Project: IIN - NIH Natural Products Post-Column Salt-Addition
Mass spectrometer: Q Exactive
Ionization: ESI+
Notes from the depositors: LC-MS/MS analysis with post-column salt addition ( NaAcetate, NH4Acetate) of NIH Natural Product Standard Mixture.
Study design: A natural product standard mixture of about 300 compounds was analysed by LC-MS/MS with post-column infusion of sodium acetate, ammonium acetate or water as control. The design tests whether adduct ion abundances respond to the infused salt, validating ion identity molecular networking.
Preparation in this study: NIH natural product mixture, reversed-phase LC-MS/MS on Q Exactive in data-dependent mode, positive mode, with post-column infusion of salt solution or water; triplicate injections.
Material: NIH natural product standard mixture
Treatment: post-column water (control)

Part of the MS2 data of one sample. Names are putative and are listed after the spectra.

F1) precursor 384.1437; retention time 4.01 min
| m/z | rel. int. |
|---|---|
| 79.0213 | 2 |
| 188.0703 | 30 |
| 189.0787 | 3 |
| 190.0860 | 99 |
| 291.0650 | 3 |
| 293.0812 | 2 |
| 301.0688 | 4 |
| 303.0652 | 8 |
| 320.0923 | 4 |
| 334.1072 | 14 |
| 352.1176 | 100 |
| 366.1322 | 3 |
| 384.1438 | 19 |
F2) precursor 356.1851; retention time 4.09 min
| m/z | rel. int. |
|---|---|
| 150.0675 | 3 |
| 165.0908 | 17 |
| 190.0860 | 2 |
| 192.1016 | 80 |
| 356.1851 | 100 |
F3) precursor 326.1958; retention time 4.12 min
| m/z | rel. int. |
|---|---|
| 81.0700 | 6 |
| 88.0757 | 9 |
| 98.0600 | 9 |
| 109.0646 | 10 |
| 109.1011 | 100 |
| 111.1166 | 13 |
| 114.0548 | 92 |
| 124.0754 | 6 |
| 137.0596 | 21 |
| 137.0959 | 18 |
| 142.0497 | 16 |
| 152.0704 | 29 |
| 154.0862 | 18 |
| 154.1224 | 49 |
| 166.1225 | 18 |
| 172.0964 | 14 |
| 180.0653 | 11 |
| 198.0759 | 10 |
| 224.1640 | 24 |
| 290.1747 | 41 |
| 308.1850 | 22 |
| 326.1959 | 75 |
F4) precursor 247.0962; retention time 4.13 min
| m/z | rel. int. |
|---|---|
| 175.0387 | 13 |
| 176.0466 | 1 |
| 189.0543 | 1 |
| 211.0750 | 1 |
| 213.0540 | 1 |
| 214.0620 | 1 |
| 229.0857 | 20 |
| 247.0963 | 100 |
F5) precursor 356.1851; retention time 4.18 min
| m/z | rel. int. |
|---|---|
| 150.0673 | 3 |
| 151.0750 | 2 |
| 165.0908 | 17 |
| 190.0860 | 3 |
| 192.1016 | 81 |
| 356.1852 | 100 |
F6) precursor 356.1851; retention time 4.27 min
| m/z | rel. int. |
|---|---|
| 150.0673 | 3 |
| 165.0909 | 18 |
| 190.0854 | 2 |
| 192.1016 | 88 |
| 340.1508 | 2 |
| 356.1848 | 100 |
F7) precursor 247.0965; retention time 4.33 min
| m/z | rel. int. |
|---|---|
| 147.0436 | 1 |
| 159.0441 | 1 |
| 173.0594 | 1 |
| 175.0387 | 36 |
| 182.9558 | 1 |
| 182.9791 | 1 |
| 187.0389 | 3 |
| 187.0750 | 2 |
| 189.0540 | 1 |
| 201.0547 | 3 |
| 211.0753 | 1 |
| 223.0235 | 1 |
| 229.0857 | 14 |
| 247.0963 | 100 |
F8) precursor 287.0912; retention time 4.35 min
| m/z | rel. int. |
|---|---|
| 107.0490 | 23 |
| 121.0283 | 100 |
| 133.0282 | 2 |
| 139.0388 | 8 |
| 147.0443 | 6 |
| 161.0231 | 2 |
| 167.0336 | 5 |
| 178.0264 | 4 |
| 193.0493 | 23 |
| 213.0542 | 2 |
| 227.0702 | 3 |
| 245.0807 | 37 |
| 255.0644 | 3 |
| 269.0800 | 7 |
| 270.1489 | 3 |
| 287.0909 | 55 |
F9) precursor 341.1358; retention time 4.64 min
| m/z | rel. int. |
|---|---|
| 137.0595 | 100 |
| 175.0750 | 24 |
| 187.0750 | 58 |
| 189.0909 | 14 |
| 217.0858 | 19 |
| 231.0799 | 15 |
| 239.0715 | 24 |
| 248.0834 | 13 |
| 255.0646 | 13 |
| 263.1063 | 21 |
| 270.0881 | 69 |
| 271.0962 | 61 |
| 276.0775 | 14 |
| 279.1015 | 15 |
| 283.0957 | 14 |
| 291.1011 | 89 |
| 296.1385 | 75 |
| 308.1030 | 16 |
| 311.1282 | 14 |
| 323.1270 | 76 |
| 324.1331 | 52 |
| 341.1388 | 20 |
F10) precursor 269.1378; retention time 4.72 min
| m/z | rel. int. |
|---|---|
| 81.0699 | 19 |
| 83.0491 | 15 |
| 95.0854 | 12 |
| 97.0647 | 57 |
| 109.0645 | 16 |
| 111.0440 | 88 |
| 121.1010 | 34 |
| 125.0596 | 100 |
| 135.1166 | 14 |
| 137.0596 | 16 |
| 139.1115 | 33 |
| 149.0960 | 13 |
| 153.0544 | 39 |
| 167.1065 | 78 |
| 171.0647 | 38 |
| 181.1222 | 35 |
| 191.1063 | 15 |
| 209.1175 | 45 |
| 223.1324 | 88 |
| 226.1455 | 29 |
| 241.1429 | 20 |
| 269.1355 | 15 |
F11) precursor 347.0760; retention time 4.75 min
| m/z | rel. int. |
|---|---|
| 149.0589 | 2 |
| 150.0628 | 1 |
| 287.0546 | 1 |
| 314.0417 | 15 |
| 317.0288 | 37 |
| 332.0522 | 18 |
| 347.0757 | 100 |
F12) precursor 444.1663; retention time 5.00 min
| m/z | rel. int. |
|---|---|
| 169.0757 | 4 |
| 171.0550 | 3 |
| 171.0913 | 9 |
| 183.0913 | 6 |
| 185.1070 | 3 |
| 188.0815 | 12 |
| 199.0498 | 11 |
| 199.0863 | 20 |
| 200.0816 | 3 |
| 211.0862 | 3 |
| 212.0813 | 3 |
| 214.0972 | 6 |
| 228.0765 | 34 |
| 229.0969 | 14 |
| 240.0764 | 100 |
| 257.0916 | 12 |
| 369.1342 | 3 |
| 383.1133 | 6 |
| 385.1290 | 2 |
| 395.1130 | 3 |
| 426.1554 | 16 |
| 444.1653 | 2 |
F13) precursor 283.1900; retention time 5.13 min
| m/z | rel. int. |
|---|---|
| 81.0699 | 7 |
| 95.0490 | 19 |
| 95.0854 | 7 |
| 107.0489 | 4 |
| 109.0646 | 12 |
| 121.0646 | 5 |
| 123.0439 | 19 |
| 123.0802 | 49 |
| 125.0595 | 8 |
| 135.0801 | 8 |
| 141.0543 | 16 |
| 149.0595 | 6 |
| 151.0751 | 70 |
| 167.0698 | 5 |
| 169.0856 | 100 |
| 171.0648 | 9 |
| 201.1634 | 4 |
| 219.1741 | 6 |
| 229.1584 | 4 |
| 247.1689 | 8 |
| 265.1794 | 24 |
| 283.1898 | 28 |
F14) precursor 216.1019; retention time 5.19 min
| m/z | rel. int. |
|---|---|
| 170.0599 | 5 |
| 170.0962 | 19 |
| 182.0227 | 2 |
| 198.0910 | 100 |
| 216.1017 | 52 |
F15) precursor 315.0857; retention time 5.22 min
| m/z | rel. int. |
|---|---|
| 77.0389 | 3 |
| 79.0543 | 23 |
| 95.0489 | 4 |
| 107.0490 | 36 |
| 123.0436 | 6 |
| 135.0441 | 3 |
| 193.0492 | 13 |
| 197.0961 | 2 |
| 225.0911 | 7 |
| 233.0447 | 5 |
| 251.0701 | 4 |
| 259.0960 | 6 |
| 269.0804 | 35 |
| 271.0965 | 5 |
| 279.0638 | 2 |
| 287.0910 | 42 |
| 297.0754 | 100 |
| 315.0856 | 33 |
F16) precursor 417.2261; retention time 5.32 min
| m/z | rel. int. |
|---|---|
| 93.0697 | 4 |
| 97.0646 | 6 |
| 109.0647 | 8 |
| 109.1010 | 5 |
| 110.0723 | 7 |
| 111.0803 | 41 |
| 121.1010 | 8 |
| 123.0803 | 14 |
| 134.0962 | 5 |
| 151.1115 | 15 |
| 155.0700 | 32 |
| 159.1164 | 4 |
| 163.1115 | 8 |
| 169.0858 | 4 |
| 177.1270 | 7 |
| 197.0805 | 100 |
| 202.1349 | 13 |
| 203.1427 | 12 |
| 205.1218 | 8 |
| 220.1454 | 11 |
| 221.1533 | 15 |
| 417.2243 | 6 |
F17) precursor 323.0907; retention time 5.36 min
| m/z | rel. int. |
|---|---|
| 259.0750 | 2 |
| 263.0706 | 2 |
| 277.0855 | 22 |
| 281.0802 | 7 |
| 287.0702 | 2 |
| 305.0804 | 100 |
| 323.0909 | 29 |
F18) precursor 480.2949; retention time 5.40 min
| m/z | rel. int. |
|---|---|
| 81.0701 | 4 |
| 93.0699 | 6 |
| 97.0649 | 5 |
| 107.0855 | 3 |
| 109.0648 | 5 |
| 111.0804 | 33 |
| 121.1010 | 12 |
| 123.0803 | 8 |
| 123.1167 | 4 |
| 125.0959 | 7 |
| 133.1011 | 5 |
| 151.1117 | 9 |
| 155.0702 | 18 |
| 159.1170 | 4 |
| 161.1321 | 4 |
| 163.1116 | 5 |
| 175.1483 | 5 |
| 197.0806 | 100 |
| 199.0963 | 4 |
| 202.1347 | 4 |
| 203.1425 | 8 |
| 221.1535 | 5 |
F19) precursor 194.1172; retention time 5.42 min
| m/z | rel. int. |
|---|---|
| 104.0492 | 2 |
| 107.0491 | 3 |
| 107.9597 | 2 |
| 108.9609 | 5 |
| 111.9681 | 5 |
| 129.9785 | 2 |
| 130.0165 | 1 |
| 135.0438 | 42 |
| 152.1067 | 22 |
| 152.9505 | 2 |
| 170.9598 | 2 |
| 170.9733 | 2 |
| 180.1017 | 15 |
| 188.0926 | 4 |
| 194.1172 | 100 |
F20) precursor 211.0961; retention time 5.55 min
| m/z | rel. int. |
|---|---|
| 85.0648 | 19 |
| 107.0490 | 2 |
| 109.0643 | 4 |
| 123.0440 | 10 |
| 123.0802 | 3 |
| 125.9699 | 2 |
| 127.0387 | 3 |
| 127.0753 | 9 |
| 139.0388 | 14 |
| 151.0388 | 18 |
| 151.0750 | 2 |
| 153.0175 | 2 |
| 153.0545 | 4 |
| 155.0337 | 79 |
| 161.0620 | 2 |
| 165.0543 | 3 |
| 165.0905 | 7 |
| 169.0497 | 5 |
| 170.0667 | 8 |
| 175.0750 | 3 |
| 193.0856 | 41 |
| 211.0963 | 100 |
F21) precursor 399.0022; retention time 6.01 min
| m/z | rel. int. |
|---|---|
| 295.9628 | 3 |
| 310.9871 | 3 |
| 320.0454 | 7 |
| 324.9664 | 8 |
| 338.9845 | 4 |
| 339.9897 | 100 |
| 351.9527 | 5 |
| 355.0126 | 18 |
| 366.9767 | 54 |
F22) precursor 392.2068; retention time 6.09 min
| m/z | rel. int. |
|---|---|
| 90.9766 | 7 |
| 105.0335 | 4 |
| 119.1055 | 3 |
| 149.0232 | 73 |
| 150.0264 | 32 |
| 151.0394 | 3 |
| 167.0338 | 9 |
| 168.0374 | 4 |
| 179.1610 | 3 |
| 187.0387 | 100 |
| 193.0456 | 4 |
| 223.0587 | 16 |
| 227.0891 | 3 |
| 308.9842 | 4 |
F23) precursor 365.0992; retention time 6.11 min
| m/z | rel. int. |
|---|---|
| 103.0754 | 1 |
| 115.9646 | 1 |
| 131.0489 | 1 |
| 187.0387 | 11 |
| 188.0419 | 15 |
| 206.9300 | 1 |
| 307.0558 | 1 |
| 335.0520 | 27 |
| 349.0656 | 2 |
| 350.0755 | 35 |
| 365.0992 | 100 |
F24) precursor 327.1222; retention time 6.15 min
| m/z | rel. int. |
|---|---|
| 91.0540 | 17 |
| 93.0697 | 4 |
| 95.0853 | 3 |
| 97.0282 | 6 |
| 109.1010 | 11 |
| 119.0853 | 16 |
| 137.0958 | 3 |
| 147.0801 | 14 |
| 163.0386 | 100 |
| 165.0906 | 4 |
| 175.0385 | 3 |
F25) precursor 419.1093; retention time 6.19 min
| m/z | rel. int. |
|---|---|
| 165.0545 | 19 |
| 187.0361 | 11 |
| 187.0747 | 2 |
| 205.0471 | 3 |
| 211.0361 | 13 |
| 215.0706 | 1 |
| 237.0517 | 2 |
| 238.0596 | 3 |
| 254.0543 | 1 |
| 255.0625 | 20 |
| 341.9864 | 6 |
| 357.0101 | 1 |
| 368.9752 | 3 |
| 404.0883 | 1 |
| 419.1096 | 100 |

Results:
F1 (384.1437): [M+H]+ of C21H21NO6. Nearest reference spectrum Rhoeadine, COC1OC2c3cc4c(cc3CCN(C)C2c2ccc3c(c21)OCO3)OCO4; the fit is partial, so an isomer is as likely. Belongs to Alkaloids and derivatives > Rhoeadine alkaloids.
Fragment ions: 188.0703 C11H10NO2+; 190.0860 C11H12NO2+; 291.0650 C18H11O4+; 293.0812 C18H13O4+; 303.0652 C19H11O4+; 320.0923 C19H14NO4+; 334.1072 C20H16NO4+; 352.1176 C20H18NO5+; 366.1322 C21H20NO5+; 384.1438 C21H22NO6+ precursor
F2 (356.1851): [M+H]+, C21H25NO4, COc1cc2c(cc1OC)C1Cc3ccc(OC)c(OC)c3CN1CC2, Tetrahydropalmatine [level 2]. Belongs to Alkaloids and derivatives > Protoberberine alkaloids and derivatives.
Fragment ions: 165.0908 C10H13O2+; 190.0860 C11H12NO2+; 192.1016 C11H14NO2+; 356.1851 C21H26NO4+ precursor
F3 (326.1958): Ion formula C17H28NO5+; adduct and structure open.
Fragment ions: 81.0700 C6H9+; 88.0757 C4H10NO+; 98.0600 C5H8NO+; 109.0646 C7H9O+; 109.1011 C8H13+; 111.1166 C8H15+; 114.0548 C5H8NO2+; 124.0754 C7H10NO+; 137.0596 C8H9O2+; 137.0959 C9H13O+; 142.0497 C6H8NO3+; 152.0704 C8H10NO2+; 154.0862 C8H12NO2+; 154.1224 C9H16NO+; 166.1225 C10H16NO+; 172.0964 C8H14NO3+; 180.0653 C9H10NO3+; 198.0759 C9H12NO4+; 224.1640 C13H22NO2+; 290.1747 C17H24NO3+; 308.1850 C17H26NO4+; 326.1959 C17H28NO5+ precursor
F4 (247.0962): Neutral formula C14H14O4 ([M+H]+); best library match Marmesin, SMILES CC(C)(O)C1Cc2cc3ccc(=O)oc3cc2O1. Class: Coumarins and derivatives.
Fragment ions: 175.0387 C10H7O3+; 211.0750 C14H11O2+; 229.0857 C14H13O3+; 247.0963 C14H15O4+ precursor
F5 (356.1851): [M+H]+, C21H25NO4, COc1cc2c(cc1OC)C1Cc3ccc(OC)c(OC)c3CN1CC2, Tetrahydropalmatine [level 2]. (Alkaloids and derivatives > Protoberberine alkaloids and derivatives).
Fragment ions: 151.0750 C9H11O2+; 165.0908 C10H13O2+; 190.0860 C11H12NO2+; 192.1016 C11H14NO2+; 356.1852 C21H26NO4+ precursor
F6 (356.1851): C21H25NO4, seen as [M+H]+. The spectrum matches Tetrahydropalmatine, COc1cc2c(cc1OC)C1Cc3ccc(OC)c(OC)c3CN1CC2 (MSI level 2). Class: Alkaloids and derivatives / Protoberberine alkaloids and derivatives.
Fragment ions: 165.0909 C10H13O2+; 190.0854 C11H12NO2+; 192.1016 C11H14NO2+; 356.1848 C21H26NO4+ precursor
F7 (247.0965): Ion C14H15O4+, likely [M+H]+ of C14H14O4; structure open. Likely class: Coumarins and derivatives. Estimated probability 0.98.
Fragment ions: 175.0387 C10H7O3+; 187.0389 C11H7O3+; 187.0750 C12H11O2+; 201.0547 C12H9O3+; 229.0857 C14H13O3+; 247.0963 C14H15O4+ precursor
Structure candidates for C14H14O4 [M+H]+, most likely first: CC1(C)Oc2ccc3ccc(=O)oc3c2CC1O (28%); columbianetin, CC(C)(O)C1Cc2c(ccc3ccc(=O)oc23)O1 (14%); CC1(CO)CCc2c(ccc3ccc(=O)oc23)O1 (11%); CC(CO)C1Cc2c(ccc3ccc(=O)oc23)O1 (in silico) (8%); CC1(C)OC1Cc1c(O)ccc2ccc(=O)oc12 (3%); none of these (36%)
F8 (287.0912): Neutral formula C16H14O5 ([M+H]+); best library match licochalcone B, SMILES COc1c(C=CC(=O)c2ccc(O)cc2)ccc(O)c1O. Belongs to Phenylpropanoids and polyketides > Linear 1,3-diarylpropanoids.
Fragment ions: 107.0490 C7H7O+; 121.0283 C7H5O2+; 139.0388 C7H7O3+; 147.0443 C9H7O2+ coumaroyl acylium; 161.0231 C9H5O3+; 167.0336 C8H7O4+; 193.0493 C10H9O4+; 227.0702 C14H11O3+; 245.0807 C14H13O4+; 255.0644 C15H11O4+; 269.0800 C16H13O4+; 287.0909 C16H15O5+ precursor
F9 (341.1358): No confident match or formula.
F10 (269.1378): Ion formula C14H21O5+; adduct and structure open.
Fragment ions: 81.0699 C6H9+; 83.0491 C5H7O+; 95.0854 C7H11+; 97.0647 C6H9O+; 109.0645 C7H9O+; 111.0440 C6H7O2+; 121.1010 C9H13+; 125.0596 C7H9O2+; 135.1166 C10H15+; 137.0596 C8H9O2+; 139.1115 C9H15O+; 149.0960 C10H13O+; 153.0544 C8H9O3+; 167.1065 C10H15O2+; 171.0647 C8H11O4+; 181.1222 C11H17O2+; 191.1063 C12H15O2+; 209.1175 C12H17O3+; 223.1324 C13H19O3+; 241.1429 C13H21O4+; 269.1355 C14H21O5+ precursor
F11 (347.0760): [M+H]+ of C17H14O8: COc1c(O)c(OC)c2oc(-c3ccc(O)c(O)c3)cc(=O)c2c1O, or an isomer much like it. Likely class: Flavonoids. Estimated probability 0.95.
Fragment ions: 149.0589 C9H9O2+; 314.0417 C16H10O7+•; 317.0288 C15H9O8+; 332.0522 C16H12O8+•; 347.0757 C17H15O8+ precursor
F12 (444.1663): Ion C24H22N5O4+, likely [M+H]+ of C24H21N5O4; structure open. Likely class: Diazanaphthalenes.
Fragment ions: 171.0913 C11H11N2+; 183.0913 C12H11N2+; 188.0815 C10H10N3O+; 199.0498 C11H7N2O2+; 199.0863 C12H11N2O+; 214.0972 C12H12N3O+; 228.0765 C12H10N3O2+; 229.0969 C13H13N2O2+; 240.0764 C13H10N3O2+; 257.0916 C14H13N2O3+; 383.1133 C22H15N4O3+; 426.1554 C24H20N5O3+; 444.1653 C24H22N5O4+ precursor
F13 (283.1900): Ion C16H27O4+, likely [M+H]+ of C16H26O4; structure open.
Fragment ions: 81.0699 C6H9+; 95.0490 C6H7O+; 95.0854 C7H11+; 109.0646 C7H9O+; 121.0646 C8H9O+; 123.0439 C7H7O2+; 123.0802 C8H11O+; 125.0595 C7H9O2+; 135.0801 C9H11O+; 141.0543 C7H9O3+; 149.0595 C9H9O2+; 151.0751 C9H11O2+; 167.0698 C9H11O3+; 169.0856 C9H13O3+; 171.0648 C8H11O4+; 201.1634 C15H21+; 219.1741 C15H23O+; 229.1584 C16H21O+; 247.1689 C16H23O2+; 265.1794 C16H25O3+; 283.1898 C16H27O4+ precursor
Structure candidates for C16H26O4 [M+H]+, most likely first: Pholiotone A, CCCCCCC(O)CC1CC2=C(O1)C(O)CCC2=O (7%); CCCCCCC(O)C1CCC2=C(O1)C(O)CCC2=O (6%); Pholiotone B, CCCCCCC(O)CC1CC2=C(CCC(O)C2=O)O1 (6%); CCCCCC(O)CC1CCC2=C(O1)C(O)CCC2=O (3%); none of these (78%)
F14 (216.1019): Ion C13H14NO2+, likely [M+H]+ of C13H13NO2; structure open. Estimated probability 0.99.
Fragment ions: 170.0599 C11H8NO+; 170.0962 C12H12N+; 198.0910 C13H12NO+; 216.1017 C13H14NO2+ precursor
F15 (315.0857): Ion formula C17H15O6+; adduct and structure open.
Fragment ions: 79.0543 C6H7+; 95.0489 C6H7O+; 107.0490 C7H7O+; 123.0436 C7H7O2+; 193.0492 C10H9O4+; 225.0911 C15H13O2+; 233.0447 C12H9O5+; 259.0960 C15H15O4+; 269.0804 C16H13O4+; 271.0965 C16H15O4+; 287.0910 C16H15O5+; 297.0754 C17H13O5+; 315.0856 C17H15O6+ precursor
F16 (417.2261): Ion formula C24H33O6+; adduct and structure open. Likely class: Fatty Acyls. Estimated probability 1.00.
Fragment ions: 97.0646 C6H9O+; 109.0647 C7H9O+; 109.1010 C8H13+; 111.0803 C7H11O+; 121.1010 C9H13+; 123.0803 C8H11O+; 151.1115 C10H15O+; 155.0700 C8H11O3+; 163.1115 C11H15O+; 169.0858 C9H13O3+; 177.1270 C12H17O+; 197.0805 C10H13O4+; 202.1349 C14H18O+•; 203.1427 C14H19O+; 205.1218 C13H17O2+; 220.1454 C14H20O2+•; 221.1533 C14H21O2+; 417.2243 C24H33O6+ precursor
Structure candidates, most likely first: Penicyrone B, COc1c(C)c(C(C)(O)C=C(C)C(O)C(C)=CC2(C)OC(C)C3(C)OC23)oc(=O)c1C as [M+H-H2O]+ (30%); Verrucosidin, COc1c(C)c(C2(C)OC2C(C)=CC(C)=CC2(C)OC(C)C3(C)OC23)oc(=O)c1C as [M+H]+ (23%); Verrucosidinol, COc1c(C)c(C(C)(O)C(O)C(C)=CC(C)=CC2(C)OC(C)C3(C)OC23)oc(=O)c1C as [M+H-H2O]+ (17%); Methyl norpenicyrone, COc1cc(=O)oc(C(C)(O)C=C(C)C(OC)C(C)=CC2(C)OC(C)C3(C)OC23)c1C as [M+H-H2O]+ (6%); none of these (24%)
F17 (323.0907): Neutral formula C19H14O5 ([M+H]+); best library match Tetrangomycin, SMILES CC1(O)CC(=O)c2c(ccc3c2C(=O)c2cccc(O)c2C3=O)C1. Belongs to Phenylpropanoids and polyketides > Angucyclines.
Fragment ions: 259.0750 C18H11O2+; 263.0706 C17H11O3+; 277.0855 C18H13O3+; 281.0802 C17H13O4+; 287.0702 C19H11O3+; 305.0804 C19H13O4+; 323.0909 C19H15O5+ precursor
F18 (480.2949): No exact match. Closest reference: Verrucosidinol, COc1c(C)c(C(C)(O)C(O)C(C)=CC(C)=CC2(C)OC(C)C3(C)OC23)oc(=O)c1C ([M+NH4]+ 452.2643), shifted by +28.0313 (+C2H4). Likely C26H38O7, observed as [M+NH4]+. The scaffold is a hypothesis.
Fragment ions: 81.0701 C6H9+; 93.0699 C7H9+; 97.0649 C6H9O+; 107.0855 C8H11+; 109.0648 C7H9O+; 111.0804 C7H11O+; 121.1010 C9H13+; 123.0803 C8H11O+; 123.1167 C9H15+; 125.0959 C8H13O+; 133.1011 C10H13+; 151.1117 C10H15O+; 155.0702 C8H11O3+; 159.1170 C12H15+; 161.1321 C12H17+; 163.1116 C11H15O+; 175.1483 C13H19+; 197.0806 C10H13O4+; 199.0963 C10H15O4+; 203.1425 C14H19O+; 221.1535 C14H21O2+
F19 (194.1172): Ion C11H16NO2+, likely [M+H]+ of C11H15NO2; structure open.
Fragment ions: 104.0492 C7H6N+; 107.0491 C7H7O+; 135.0438 C8H7O2+; 152.1067 C9H14NO+; 180.1017 C10H14NO2+; 194.1172 C11H16NO2+ precursor
F20 (211.0961): Tentative: phlorisovalerophenone (C11H14O4, [M+H]+), CC(C)CC(=O)c1c(O)cc(O)cc1O, or a close isomer. Belongs to Organooxygen compounds.
Fragment ions: 107.0490 C7H7O+; 109.0643 C7H9O+; 123.0440 C7H7O2+; 127.0387 C6H7O3+; 127.0753 C7H11O2+; 139.0388 C7H7O3+; 151.0388 C8H7O3+; 151.0750 C9H11O2+; 153.0175 C7H5O4+; 153.0545 C8H9O3+; 155.0337 C7H7O4+; 165.0543 C9H9O3+; 165.0905 C10H13O2+; 169.0497 C8H9O4+; 175.0750 C11H11O2+; 193.0856 C11H13O3+; 211.0963 C11H15O4+ precursor
F21 (399.0022): Ion C17H13Cl2O7+, likely [M+H]+ of C17H12Cl2O7; structure open. Likely class: Benzofurans. Estimated probability 0.95.
Fragment ions: 324.9664 C14H7Cl2O5+; 339.9897 C15H10Cl2O5+•; 355.0126 C16H13Cl2O5+; 366.9767 C16H9Cl2O6+
Structure candidates for C17H12Cl2O7 [M+H]+, most likely first: Geodin, COC(=O)C1=CC(=O)C=C(OC)C12Oc1c(Cl)c(C)c(Cl)c(O)c1C2=O (27%); COC(=O)C1=CC(=O)C=C(C)C12Oc1c(Cl)c(OC)c(Cl)c(O)c1C2=O (in silico) (4%); none of these (69%)
F22 (392.2068): Not annotated.
F23 (365.0992): Ion C19H18NaO6+, likely [M+Na]+ of C19H18O6; structure open.
Fragment ions: 187.0387 C11H7O3+; 335.0520 C17H12NaO6+; 350.0755 C18H15NaO6+•; 365.0992 C19H18NaO6+ precursor
Structure candidates for C19H18O6 [M+Na]+, most likely first: zapotin, COc1cccc(OC)c1-c1cc(=O)c2c(OC)c(OC)ccc2o1 (13%); COc1ccc(-c2coc3c(OC)c(OC)cc(OC)c3c2=O)cc1 (3%); 6-Demethoxytangeretin, COc1ccc(-c2cc(=O)c3c(OC)cc(OC)c(OC)c3o2)cc1 (3%); none of these (81%)
F24 (327.1222): [M+H]+, C19H18O5, c1cc(=O)oc2cc(OCC=C(C)CC3C=C(C)C(=O)O3)ccc12, 7-[(E)-3-methyl-4-(4-methyl-5-oxo-2H-furan-2-yl)but-2-enoxy]chromen-2-one [level 2]. Compound class: Phenylpropanoids and polyketides > Coumarins and derivatives.
Fragment ions: 91.0540 C7H7+; 93.0697 C7H9+; 95.0853 C7H11+; 97.0282 C5H5O2+; 109.1010 C8H13+; 119.0853 C9H11+; 137.0958 C9H13O+; 147.0801 C10H11O+; 163.0386 C9H7O3+; 175.0385 C10H7O3+
F25 (419.1093): Ion C22H20NaO7+, likely [M+Na]+ of C22H20O7; structure open. Likely class: Azaphilones. Estimated probability 0.98.
Fragment ions: 165.0545 C9H9O3+; 187.0361 C9H8NaO3+; 187.0747 C12H11O2+; 205.0471 C9H10NaO4+; 211.0361 C11H8NaO3+; 215.0706 C13H11O3+; 237.0517 C13H10NaO3+; 238.0596 C13H11NaO3+•; 255.0625 C13H12NaO4+; 419.1096 C22H20NaO7+ precursor
Structure candidates for C22H20O7 [M+Na]+, most likely first: CC=CC1=CC2=CC(=O)C(C)(OC(=O)c3c(C)cc(O)cc3OC)C(=O)C2=CO1 (30%); none of these (70%)
